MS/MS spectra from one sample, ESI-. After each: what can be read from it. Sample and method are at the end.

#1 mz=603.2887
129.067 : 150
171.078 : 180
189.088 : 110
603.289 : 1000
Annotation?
Likely formula C13H22N2O6 ([2M-H]-, ion C26H43N4O12-). This ion alone may not settle the call. Estimated probability 0.93.
Assigned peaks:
129.067 C5H9N2O2-
171.078 C7H11N2O3-
189.088 C7H13N2O4-
603.289 C26H43N4O12- precursor

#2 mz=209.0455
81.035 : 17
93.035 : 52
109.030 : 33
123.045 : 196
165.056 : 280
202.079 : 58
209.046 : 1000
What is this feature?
The ion is C10H9O5-. Estimated probability 1.00.
Assigned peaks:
81.035 C5H5O-
93.035 C6H5O-
109.030 C6H5O2-
123.045 C7H7O2-
165.056 C9H9O3-
209.046 C10H9O5- precursor

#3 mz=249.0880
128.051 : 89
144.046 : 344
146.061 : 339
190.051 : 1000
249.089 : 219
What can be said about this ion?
Likely formula C12H14N2O4 ([M-H]-, ion C12H13N2O4-). Estimated probability 0.94.
Assigned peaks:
128.051 C9H6N-
144.046 C9H6NO-
146.061 C9H8NO-
190.051 C10H8NO3-
249.089 C12H13N2O4- precursor
Chance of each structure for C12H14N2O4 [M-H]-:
2-acetamido-4-(2-aminophenyl)-4-oxobutanoic acid, CC(=O)NC(CC(=O)c1ccccc1N)C(=O)O, p=42%
something else, p=58%

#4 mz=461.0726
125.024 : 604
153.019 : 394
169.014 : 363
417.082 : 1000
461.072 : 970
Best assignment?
The ion is C21H17O12-. Estimated probability 0.99.
Assigned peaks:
125.024 C6H5O3-
153.019 C7H5O4-
169.014 C7H5O5-
417.082 C20H17O10-
461.072 C21H17O12- precursor

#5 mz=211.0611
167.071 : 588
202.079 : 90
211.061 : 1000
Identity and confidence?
The ion is C10H11O5-. Estimated probability 1.00.
Assigned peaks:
167.071 C9H11O3-
211.061 C10H11O5- precursor

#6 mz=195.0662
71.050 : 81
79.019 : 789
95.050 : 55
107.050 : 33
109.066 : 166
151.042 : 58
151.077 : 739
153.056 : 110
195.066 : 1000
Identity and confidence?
The ion is C10H11O4-. Estimated probability 1.00.
Assigned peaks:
71.050 C4H7O-
79.019 C5H3O-
95.050 C6H7O-
107.050 C7H7O-
109.066 C7H9O-
151.077 C9H11O2-
153.056 C8H9O3-
195.066 C10H11O4- precursor

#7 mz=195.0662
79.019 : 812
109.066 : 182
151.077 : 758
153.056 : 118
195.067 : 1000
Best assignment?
The ion is C10H11O4-. Estimated probability 1.00.
Assigned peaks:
79.019 C5H3O-
109.066 C7H9O-
151.077 C9H11O2-
153.056 C8H9O3-
195.067 C10H11O4- precursor

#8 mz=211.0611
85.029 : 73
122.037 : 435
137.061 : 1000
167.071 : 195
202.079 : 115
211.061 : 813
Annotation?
The ion is C10H11O5-. Likely class: Benzene and substituted derivatives. Estimated probability 1.00.
Assigned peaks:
85.029 C4H5O2-
122.037 C7H6O2-•
137.061 C8H9O2-
167.071 C9H11O3-
211.061 C10H11O5- precursor

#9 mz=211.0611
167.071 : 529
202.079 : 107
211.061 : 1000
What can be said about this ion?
The ion is C10H11O5-. Estimated probability 1.00.
Assigned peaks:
167.071 C9H11O3-
211.061 C10H11O5- precursor

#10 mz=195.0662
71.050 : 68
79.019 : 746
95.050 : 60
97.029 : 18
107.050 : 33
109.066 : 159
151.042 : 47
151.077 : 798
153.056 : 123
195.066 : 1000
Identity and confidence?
The ion is C10H11O4-. Estimated probability 1.00.
Assigned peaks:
71.050 C4H7O-
79.019 C5H3O-
95.050 C6H7O-
107.050 C7H7O-
109.066 C7H9O-
151.077 C9H11O2-
153.056 C8H9O3-
195.066 C10H11O4- precursor

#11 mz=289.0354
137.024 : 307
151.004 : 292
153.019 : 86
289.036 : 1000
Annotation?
The ion is C14H9O7-. Estimated probability 1.00.
Assigned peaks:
137.024 C7H5O3-
153.019 C7H5O4-
289.036 C14H9O7- precursor

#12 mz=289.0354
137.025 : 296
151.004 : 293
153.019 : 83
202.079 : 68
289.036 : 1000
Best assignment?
The ion is C14H9O7-. Estimated probability 1.00.
Assigned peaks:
137.025 C7H5O3-
153.019 C7H5O4-
289.036 C14H9O7- precursor

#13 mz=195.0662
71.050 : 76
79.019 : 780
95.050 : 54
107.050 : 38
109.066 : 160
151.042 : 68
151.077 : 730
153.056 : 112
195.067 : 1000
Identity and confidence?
The ion is C10H11O4-. Estimated probability 1.00.
Assigned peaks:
71.050 C4H7O-
79.019 C5H3O-
95.050 C6H7O-
107.050 C7H7O-
109.066 C7H9O-
151.077 C9H11O2-
153.056 C8H9O3-
195.067 C10H11O4- precursor

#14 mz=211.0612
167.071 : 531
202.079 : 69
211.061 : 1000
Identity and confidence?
The ion is C10H11O5-. Estimated probability 1.00.
Assigned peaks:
167.071 C9H11O3-
211.061 C10H11O5- precursor

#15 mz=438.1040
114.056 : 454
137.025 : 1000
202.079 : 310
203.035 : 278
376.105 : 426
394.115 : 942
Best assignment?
C19H20NO11- fits the precursor and fragments; [M-H]- of C19H21NO11. Structure not assigned.
Assigned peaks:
114.056 C5H8NO2-
137.025 C7H5O3-
203.035 C11H7O4-
376.105 C18H18NO8-
394.115 C18H20NO9-

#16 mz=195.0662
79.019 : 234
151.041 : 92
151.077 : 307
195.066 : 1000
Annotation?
The ion is C10H11O4-. Estimated probability 1.00.
Assigned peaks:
79.019 C5H3O-
151.041 C8H7O3-
151.077 C9H11O2-
195.066 C10H11O4- precursor

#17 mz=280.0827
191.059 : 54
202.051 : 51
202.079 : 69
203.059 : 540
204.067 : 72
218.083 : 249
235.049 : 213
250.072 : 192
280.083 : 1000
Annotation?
Likely formula C13H15NO6 ([M-H]-, ion C13H14NO6-). Estimated probability 0.95.
Assigned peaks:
191.059 C10H9NO3-•
202.051 C11H8NO3-
203.059 C11H9NO3-•
204.067 C11H10NO3-
218.083 C12H12NO3-
235.049 C11H9NO5-•
250.072 C12H12NO5-
280.083 C13H14NO6- precursor
Chance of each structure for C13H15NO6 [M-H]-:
COc1cc(C=CC(=O)NC(CO)C(=O)O)ccc1O (in silico), p=10%
COc1ccc(C=CC(=O)NC(CO)C(=O)O)cc1O (in silico), p=3%
something else, p=87%

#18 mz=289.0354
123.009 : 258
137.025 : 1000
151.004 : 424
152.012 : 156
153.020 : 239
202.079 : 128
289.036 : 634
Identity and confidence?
The ion is C14H9O7-. Estimated probability 1.00.
Assigned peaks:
137.025 C7H5O3-
152.012 C7H4O4-•
153.020 C7H5O4-
289.036 C14H9O7- precursor

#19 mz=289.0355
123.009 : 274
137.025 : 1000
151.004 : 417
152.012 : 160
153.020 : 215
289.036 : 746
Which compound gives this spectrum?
The ion is C14H9O7-. Estimated probability 1.00.
Assigned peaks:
137.025 C7H5O3-
152.012 C7H4O4-•
153.020 C7H5O4-
289.036 C14H9O7- precursor

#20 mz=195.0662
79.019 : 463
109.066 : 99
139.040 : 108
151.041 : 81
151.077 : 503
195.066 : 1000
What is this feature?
The ion is C10H11O4-. Estimated probability 1.00.
Assigned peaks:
79.019 C5H3O-
109.066 C7H9O-
139.040 C7H7O3-
151.041 C8H7O3-
151.077 C9H11O2-
195.066 C10H11O4- precursor

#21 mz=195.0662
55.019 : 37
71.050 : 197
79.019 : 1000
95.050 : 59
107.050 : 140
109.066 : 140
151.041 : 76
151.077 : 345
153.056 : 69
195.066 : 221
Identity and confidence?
The ion is C10H11O4-. Estimated probability 1.00.
Assigned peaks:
71.050 C4H7O-
79.019 C5H3O-
95.050 C6H7O-
107.050 C7H7O-
109.066 C7H9O-
151.041 C8H7O3-
151.077 C9H11O2-
153.056 C8H9O3-
195.066 C10H11O4- precursor

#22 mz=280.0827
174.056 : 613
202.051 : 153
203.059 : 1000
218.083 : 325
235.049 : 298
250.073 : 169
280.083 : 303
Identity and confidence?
Likely formula C13H15NO6 ([M-H]-, ion C13H14NO6-). Estimated probability 0.94.
Assigned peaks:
174.056 C10H8NO2-
202.051 C11H8NO3-
203.059 C11H9NO3-•
218.083 C12H12NO3-
235.049 C11H9NO5-•
250.073 C12H12NO5-
280.083 C13H14NO6- precursor
Chance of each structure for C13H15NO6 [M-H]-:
COc1cc(C=CC(=O)NC(CO)C(=O)O)ccc1O (in silico), p=10%
COc1ccc(C=CC(=O)NC(CO)C(=O)O)cc1O (in silico), p=3%
something else, p=87%

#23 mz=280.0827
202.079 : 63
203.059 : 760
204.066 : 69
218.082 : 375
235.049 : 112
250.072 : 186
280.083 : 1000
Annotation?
Likely formula C13H15NO6 ([M-H]-, ion C13H14NO6-). Estimated probability 0.95.
Assigned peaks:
203.059 C11H9NO3-•
204.066 C11H10NO3-
218.082 C12H12NO3-
235.049 C11H9NO5-•
250.072 C12H12NO5-
280.083 C13H14NO6- precursor
Chance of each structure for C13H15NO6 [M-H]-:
COc1cc(C=CC(=O)NC(CO)C(=O)O)ccc1O (in silico), p=10%
COc1ccc(C=CC(=O)NC(CO)C(=O)O)cc1O (in silico), p=3%
something else, p=87%

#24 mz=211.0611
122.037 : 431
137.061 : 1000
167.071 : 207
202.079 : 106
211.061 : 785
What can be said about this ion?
The ion is C10H11O5-. Estimated probability 1.00.
Assigned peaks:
122.037 C7H6O2-•
137.061 C8H9O2-
167.071 C9H11O3-
211.061 C10H11O5- precursor

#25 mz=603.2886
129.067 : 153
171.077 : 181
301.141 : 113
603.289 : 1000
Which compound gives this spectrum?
The ion is C26H43N4O12-. This ion alone may not settle the call. Estimated probability 0.97.
Assigned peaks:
129.067 C5H9N2O2-
171.077 C7H11N2O3-
301.141 C13H21N2O6-
603.289 C26H43N4O12- precursor

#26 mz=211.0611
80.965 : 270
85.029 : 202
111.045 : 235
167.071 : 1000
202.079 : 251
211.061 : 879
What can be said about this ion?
The ion is C10H11O5-. Estimated probability 0.98.
Assigned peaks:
85.029 C4H5O2-
111.045 C6H7O2-
167.071 C9H11O3-
211.061 C10H11O5- precursor

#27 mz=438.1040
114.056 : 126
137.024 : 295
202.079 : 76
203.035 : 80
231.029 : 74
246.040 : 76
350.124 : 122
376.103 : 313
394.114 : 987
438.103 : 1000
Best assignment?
Formula only (level 4): C19H21NO11, [M-H]-.
Assigned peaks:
114.056 C5H8NO2-
137.024 C7H5O3-
203.035 C11H7O4-
231.029 C12H7O5-
246.040 C12H8NO5-
350.124 C17H20NO7-
376.103 C18H18NO8-
394.114 C18H20NO9-
438.103 C19H20NO11- precursor

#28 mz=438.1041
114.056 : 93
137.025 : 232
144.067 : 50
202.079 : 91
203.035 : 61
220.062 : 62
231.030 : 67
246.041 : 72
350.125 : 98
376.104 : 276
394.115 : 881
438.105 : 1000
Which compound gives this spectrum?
Best formula C19H21NO11 as [M-H]-; not identified further.
Assigned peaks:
114.056 C5H8NO2-
137.025 C7H5O3-
144.067 C6H10NO3-
203.035 C11H7O4-
220.062 C11H10NO4-
231.030 C12H7O5-
246.041 C12H8NO5-
350.125 C17H20NO7-
376.104 C18H18NO8-
394.115 C18H20NO9-
438.105 C19H20NO11- precursor

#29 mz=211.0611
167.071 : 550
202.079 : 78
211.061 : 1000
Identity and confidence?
The ion is C10H11O5-. Estimated probability 1.00.
Assigned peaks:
167.071 C9H11O3-
211.061 C10H11O5- precursor

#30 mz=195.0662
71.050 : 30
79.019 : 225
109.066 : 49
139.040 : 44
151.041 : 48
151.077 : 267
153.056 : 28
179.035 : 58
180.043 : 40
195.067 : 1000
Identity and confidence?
The ion is C10H11O4-. Estimated probability 1.00.
Assigned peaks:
71.050 C4H7O-
79.019 C5H3O-
109.066 C7H9O-
139.040 C7H7O3-
151.041 C8H7O3-
151.077 C9H11O2-
153.056 C8H9O3-
179.035 C9H7O4-
180.043 C9H8O4-•
195.067 C10H11O4- precursor

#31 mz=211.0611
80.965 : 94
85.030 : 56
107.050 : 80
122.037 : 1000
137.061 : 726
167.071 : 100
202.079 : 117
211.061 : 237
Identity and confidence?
The ion is C10H11O5-. Likely class: Benzene and substituted derivatives. Estimated probability 1.00.
Assigned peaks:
85.030 C4H5O2-
107.050 C7H7O-
122.037 C7H6O2-•
137.061 C8H9O2-
167.071 C9H11O3-
211.061 C10H11O5- precursor

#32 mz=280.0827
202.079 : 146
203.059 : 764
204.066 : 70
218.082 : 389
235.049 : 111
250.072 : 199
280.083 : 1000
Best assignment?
Likely formula C13H15NO6 ([M-H]-, ion C13H14NO6-). Estimated probability 0.95.
Assigned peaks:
203.059 C11H9NO3-•
204.066 C11H10NO3-
218.082 C12H12NO3-
235.049 C11H9NO5-•
250.072 C12H12NO5-
280.083 C13H14NO6- precursor
Chance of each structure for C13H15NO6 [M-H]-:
COc1cc(C=CC(=O)NC(CO)C(=O)O)ccc1O (in silico), p=10%
COc1ccc(C=CC(=O)NC(CO)C(=O)O)cc1O (in silico), p=3%
something else, p=87%

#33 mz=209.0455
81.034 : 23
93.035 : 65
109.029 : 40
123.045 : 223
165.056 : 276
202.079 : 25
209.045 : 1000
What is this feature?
The ion is C10H9O5-. Estimated probability 1.00.
Assigned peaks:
81.034 C5H5O-
93.035 C6H5O-
109.029 C6H5O2-
123.045 C7H7O2-
165.056 C9H9O3-
209.045 C10H9O5- precursor
